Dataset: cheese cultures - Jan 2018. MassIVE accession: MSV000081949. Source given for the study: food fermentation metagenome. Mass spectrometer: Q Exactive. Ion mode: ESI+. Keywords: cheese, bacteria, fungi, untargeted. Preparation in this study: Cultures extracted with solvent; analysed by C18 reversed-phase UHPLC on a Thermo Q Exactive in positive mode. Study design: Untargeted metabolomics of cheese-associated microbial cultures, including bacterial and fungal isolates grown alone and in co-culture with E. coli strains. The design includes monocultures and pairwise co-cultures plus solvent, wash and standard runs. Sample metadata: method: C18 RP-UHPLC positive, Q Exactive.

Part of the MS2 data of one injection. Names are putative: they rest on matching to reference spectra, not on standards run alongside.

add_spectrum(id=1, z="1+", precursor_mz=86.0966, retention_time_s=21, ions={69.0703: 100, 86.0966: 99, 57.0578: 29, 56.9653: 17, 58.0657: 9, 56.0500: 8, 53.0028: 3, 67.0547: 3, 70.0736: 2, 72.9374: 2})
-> Ion formula C5H12N+; adduct and structure open.
Annotated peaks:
86.0966 C5H12N+ (precursor)
69.0703 C5H9+ (loss of NH3)
58.0657 C3H8N+ (loss of C2H4)
56.0500 C3H6N+ (loss of C2H6)

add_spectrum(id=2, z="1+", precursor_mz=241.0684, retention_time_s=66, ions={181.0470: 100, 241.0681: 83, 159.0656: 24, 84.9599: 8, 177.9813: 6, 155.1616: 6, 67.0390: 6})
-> triacetin, CC(=O)OCC(COC(C)=O)OC(C)=O or a close isomer (C9H14O6, [M+Na]+).
Possible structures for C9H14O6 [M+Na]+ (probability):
0.44 triacetin, CC(=O)OCC(COC(C)=O)OC(C)=O
0.56 other
Annotated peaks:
241.0681 C9H14NaO6+ (precursor)
181.0470 C7H10NaO4+ (loss of C2H4O2)
159.0656 C7H11O4+ (loss of C2H3NaO2)

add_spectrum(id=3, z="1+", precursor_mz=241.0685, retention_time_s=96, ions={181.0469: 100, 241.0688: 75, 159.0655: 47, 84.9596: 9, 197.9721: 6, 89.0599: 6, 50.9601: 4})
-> triacetin, CC(=O)OCC(COC(C)=O)OC(C)=O or a close isomer (C9H14O6, [M+Na]+).
Possible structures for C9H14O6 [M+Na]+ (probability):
0.45 triacetin, CC(=O)OCC(COC(C)=O)OC(C)=O
0.55 other
Annotated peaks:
241.0688 C9H14NaO6+ (precursor)
181.0469 C7H10NaO4+ (loss of C2H4O2)
159.0655 C7H11O4+ (loss of C2H3NaO2)
89.0599 C4H9O2+

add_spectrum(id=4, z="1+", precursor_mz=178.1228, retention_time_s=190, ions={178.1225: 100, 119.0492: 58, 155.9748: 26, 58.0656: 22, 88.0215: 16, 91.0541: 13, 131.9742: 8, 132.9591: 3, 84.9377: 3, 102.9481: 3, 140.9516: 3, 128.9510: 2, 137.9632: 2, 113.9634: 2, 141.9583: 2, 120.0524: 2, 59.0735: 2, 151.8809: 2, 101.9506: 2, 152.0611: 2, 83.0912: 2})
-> Ion formula C11H16NO+; adduct and structure open.
Possible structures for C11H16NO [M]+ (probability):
0.23 trimethyl(phenacyl)azanium, C[N+](C)(C)CC(=O)c1ccccc1
0.18 (3-formylphenyl)methyl-trimethylazanium, C[N+](C)(C)Cc1cccc(C=O)c1
0.17 (2-formylphenyl)methyl-trimethylazanium, C[N+](C)(C)Cc1ccccc1C=O
0.04 (4-formylphenyl)methyl-trimethylazanium, C[N+](C)(C)Cc1ccc(C=O)cc1
0.38 other
Annotated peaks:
178.1225 C11H16NO+ (precursor)
119.0492 C8H7O+ (loss of C3H9N)
91.0541 C7H7+ (loss of C4H9NO)
58.0656 C3H8N+

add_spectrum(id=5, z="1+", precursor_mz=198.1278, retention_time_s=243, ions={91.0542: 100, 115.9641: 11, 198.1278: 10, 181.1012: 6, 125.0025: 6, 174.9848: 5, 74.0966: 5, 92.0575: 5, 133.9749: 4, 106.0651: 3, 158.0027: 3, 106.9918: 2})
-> Ion formula C14H16N+; adduct and structure open. Likely class: Benzene and substituted derivatives.
Annotated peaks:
198.1278 C14H16N+ (precursor)
181.1012 C14H13+ (loss of NH3)
91.0542 C7H7+

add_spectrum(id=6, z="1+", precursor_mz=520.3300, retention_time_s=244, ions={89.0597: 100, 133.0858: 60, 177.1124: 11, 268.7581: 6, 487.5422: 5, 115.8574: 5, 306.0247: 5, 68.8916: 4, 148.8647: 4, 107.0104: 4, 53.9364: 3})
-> [M+NH4]+ of C22H46O12: undecaethylene glycol, OCCOCCOCCOCCOCCOCCOCCOCCOCCOCCOCCO. Likely class: Organooxygen compounds.
Possible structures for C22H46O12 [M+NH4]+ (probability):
0.93 undecaethylene glycol, OCCOCCOCCOCCOCCOCCOCCOCCOCCOCCOCCO
0.07 other
Annotated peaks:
177.1124 C8H17O4+ (*CCOCCOCCOCCO)
133.0858 C6H13O3+ (*CCOCCOCCO)
89.0597 C4H9O2+ (*CCOCCO)

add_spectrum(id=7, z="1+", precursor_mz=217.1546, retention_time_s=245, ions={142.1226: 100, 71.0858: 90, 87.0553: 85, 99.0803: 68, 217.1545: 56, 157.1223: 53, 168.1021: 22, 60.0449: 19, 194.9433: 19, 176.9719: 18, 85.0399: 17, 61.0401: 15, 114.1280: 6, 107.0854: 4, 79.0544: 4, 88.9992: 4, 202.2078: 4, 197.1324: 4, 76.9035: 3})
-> Ion C10H21N2O3+, likely [M+H]+ of C10H20N2O3; structure open.
Annotated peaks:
217.1545 C10H21N2O3+ (precursor)
168.1021 C9H14NO2+ (loss of CH7NO)
157.1223 C9H17O2+ (loss of CH4N2O)
142.1226 C8H16NO+ (loss of C2H5NO2)
114.1280 C7H16N+
107.0854 C8H11+
99.0803 C6H11O+
87.0553 C3H7N2O+
85.0399 C3H5N2O+
79.0544 C6H7+
71.0858 C5H11+
60.0449 C2H6NO+

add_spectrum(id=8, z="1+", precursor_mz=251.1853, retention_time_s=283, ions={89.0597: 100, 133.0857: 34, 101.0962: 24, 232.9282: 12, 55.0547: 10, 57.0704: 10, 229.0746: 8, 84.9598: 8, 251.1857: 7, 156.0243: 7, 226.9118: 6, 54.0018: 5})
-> Level 3: C12H26O5 | [M+H]+ | Tetraethyleneglycol monobutyl ether or isomer | CCCCOCCOCCOCCOCCO.
Annotated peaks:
251.1857 C12H27O5+ (precursor)
133.0857 C6H13O3+
101.0962 C6H13O+
89.0597 C4H9O2+
57.0704 C4H9+
55.0547 C4H7+

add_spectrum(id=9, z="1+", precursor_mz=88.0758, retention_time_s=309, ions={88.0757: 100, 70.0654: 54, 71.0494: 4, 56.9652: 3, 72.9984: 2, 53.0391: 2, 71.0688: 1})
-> Ion C4H10NO+, likely [M+H]+ of C4H9NO; structure open.
Possible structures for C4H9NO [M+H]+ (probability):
0.13 3-iminobutan-2-ol, CC(=N)C(C)O
0.08 4-iminobutan-2-ol, CC(O)CC=N
0.05 4-iminobutan-1-ol, N=CCCCO
0.74 other
Annotated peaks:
88.0757 C4H10NO+ (precursor)
71.0494 C4H7O+ (loss of NH3)
70.0654 C4H8N+ (loss of H2O)

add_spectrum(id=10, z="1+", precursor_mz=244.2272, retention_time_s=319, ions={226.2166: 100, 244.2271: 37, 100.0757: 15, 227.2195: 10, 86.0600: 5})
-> Ion C14H30NO2+, likely [M+H]+ of C14H29NO2; structure open.
Annotated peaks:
244.2271 C14H30NO2+ (precursor)
226.2166 C14H28NO+ (loss of H2O)
100.0757 C5H10NO+
86.0600 C4H8NO+

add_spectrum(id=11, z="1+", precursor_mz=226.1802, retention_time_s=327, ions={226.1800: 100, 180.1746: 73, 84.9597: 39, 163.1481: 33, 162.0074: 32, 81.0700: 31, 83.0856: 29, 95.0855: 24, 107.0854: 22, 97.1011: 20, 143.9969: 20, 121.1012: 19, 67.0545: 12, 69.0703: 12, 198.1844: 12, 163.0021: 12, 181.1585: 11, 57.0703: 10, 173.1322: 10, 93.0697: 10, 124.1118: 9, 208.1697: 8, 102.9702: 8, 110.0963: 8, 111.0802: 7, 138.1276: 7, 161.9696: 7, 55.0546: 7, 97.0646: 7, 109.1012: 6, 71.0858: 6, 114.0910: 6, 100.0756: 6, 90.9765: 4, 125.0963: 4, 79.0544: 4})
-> Ion formula C13H24NO2+; adduct and structure open.
Annotated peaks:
226.1800 C13H24NO2+ (precursor)
208.1697 C13H22NO+ (loss of H2O)
198.1844 C12H24NO+ (loss of CO)
181.1585 C12H21O+ (loss of CH3NO)
180.1746 C12H22N+ (loss of CH2O2)
173.1322 C13H17+ (loss of 2 H2O + NH3)
163.1481 C12H19+ (loss of CH5NO2)
138.1276 C9H16N+ (loss of C4H8O2)
125.0963 C8H13O+
124.1118 C8H14N+
121.1012 C9H13+
114.0910 C6H12NO+
111.0802 C7H11O+
110.0963 C7H12N+
109.1012 C8H13+
107.0854 C8H11+
100.0756 C5H10NO+
97.1011 C7H13+
97.0646 C6H9O+
95.0855 C7H11+
93.0697 C7H9+
83.0856 C6H11+
81.0700 C6H9+
79.0544 C6H7+
71.0858 C5H11+
69.0703 C5H9+
67.0545 C5H7+
57.0703 C4H9+
55.0546 C4H7+

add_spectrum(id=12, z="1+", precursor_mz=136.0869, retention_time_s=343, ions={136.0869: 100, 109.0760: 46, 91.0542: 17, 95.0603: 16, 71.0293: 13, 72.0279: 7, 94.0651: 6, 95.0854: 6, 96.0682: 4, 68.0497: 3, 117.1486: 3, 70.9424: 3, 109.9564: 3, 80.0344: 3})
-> Ion formula C7H10N3+; adduct and structure open.
Annotated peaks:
136.0869 C7H10N3+ (precursor)
109.0760 C6H9N2+ (loss of HCN)
95.0603 C5H7N2+ (loss of C2H3N)
94.0651 C6H8N+ (loss of CH2N2)
68.0497 C4H6N+ (loss of C3H4N2)

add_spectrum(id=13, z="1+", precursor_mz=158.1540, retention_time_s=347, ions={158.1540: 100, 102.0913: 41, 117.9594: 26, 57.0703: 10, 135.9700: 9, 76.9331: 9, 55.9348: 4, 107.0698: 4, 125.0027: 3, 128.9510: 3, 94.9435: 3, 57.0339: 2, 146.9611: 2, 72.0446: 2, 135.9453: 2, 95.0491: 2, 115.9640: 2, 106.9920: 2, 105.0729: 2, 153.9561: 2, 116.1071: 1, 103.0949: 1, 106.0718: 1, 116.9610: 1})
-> Ion C9H20NO+, likely [M+H]+ of C9H19NO; structure open.
Annotated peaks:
158.1540 C9H20NO+ (precursor)
102.0913 C5H12NO+ (loss of C4H8)
72.0446 C3H6NO+ (loss of C6H14)
57.0703 C4H9+
57.0339 C3H5O+

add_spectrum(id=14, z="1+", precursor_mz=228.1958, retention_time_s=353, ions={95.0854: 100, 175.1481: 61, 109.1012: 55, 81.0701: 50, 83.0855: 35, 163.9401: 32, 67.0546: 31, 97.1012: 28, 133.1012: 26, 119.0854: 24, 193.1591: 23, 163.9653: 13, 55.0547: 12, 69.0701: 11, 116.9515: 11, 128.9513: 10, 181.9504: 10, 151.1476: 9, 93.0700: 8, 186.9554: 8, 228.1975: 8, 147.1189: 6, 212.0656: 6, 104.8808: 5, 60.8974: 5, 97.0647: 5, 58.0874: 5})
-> Ion formula C13H26NO2+; adduct and structure open.
Annotated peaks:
228.1975 C13H26NO2+ (precursor)
193.1591 C13H21O+ (loss of H2O + NH3)
175.1481 C13H19+ (loss of 2 H2O + NH3)
151.1476 C11H19+ (loss of C2H7NO2)
133.1012 C10H13+ (loss of C3H13NO2)
119.0854 C9H11+
109.1012 C8H13+
97.1012 C7H13+
97.0647 C6H9O+
95.0854 C7H11+
93.0700 C7H9+
83.0855 C6H11+
81.0701 C6H9+
69.0701 C5H9+
67.0546 C5H7+
55.0547 C4H7+

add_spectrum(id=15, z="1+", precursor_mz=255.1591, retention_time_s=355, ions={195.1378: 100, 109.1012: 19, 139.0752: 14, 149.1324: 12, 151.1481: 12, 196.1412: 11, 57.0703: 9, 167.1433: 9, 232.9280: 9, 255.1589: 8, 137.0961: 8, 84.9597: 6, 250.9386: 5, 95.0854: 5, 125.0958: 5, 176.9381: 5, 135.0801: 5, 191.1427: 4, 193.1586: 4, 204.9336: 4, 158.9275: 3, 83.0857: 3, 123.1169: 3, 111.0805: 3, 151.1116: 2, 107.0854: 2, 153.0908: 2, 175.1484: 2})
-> Ion formula C14H23O4+; adduct and structure open.
Annotated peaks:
255.1589 C14H23O4+ (precursor)
195.1378 C12H19O2+ (loss of C2H4O2)
193.1586 C13H21O+ (loss of CH2O3)
191.1427 C13H19O+ (loss of CH2O2 + H2O)
167.1433 C11H19O+ (loss of C3H4O3)
151.1481 C11H19+
149.1324 C11H17+
139.0752 C8H11O2+
137.0961 C9H13O+
135.0801 C9H11O+
125.0958 C8H13O+
109.1012 C8H13+
95.0854 C7H11+
57.0703 C4H9+

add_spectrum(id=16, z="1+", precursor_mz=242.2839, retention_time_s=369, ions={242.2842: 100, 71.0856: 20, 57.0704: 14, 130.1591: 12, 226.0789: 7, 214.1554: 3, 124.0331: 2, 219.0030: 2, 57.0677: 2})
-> Ion formula C16H36N+; adduct and structure open. Likely class: Organonitrogen compounds.
Annotated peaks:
242.2842 C16H36N+ (precursor)
130.1591 C8H20N+
71.0856 C5H11+
57.0704 C4H9+

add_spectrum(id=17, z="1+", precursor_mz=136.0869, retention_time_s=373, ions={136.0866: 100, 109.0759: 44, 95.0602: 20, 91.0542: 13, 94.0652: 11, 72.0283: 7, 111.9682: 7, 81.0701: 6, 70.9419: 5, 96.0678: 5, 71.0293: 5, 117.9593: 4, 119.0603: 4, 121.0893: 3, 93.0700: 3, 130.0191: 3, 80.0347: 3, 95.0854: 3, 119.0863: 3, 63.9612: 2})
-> Ion formula C7H10N3+; adduct and structure open.
Annotated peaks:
136.0866 C7H10N3+ (precursor)
119.0603 C7H7N2+ (loss of NH3)
109.0759 C6H9N2+ (loss of HCN)
95.0602 C5H7N2+ (loss of C2H3N)
94.0652 C6H8N+ (loss of CH2N2)
81.0701 C6H9+ (loss of CHN3)

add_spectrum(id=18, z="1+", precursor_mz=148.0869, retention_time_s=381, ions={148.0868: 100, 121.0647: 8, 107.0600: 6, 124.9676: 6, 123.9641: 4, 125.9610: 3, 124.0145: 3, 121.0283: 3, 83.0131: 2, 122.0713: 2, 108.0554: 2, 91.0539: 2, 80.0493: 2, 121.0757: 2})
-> Ion formula C8H10N3+; adduct and structure open.
Annotated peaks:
148.0868 C8H10N3+ (precursor)
122.0713 C6H8N3+ (loss of C2H2)
121.0757 C7H9N2+ (loss of HCN)
121.0647 C6H7N3+•
108.0554 C5H6N3+ (loss of C3H4)
107.0600 C6H7N2+ (loss of C2H3N)
91.0539 C7H7+ (loss of CH3N3)
80.0493 C5H6N+ (loss of C3H4N2)
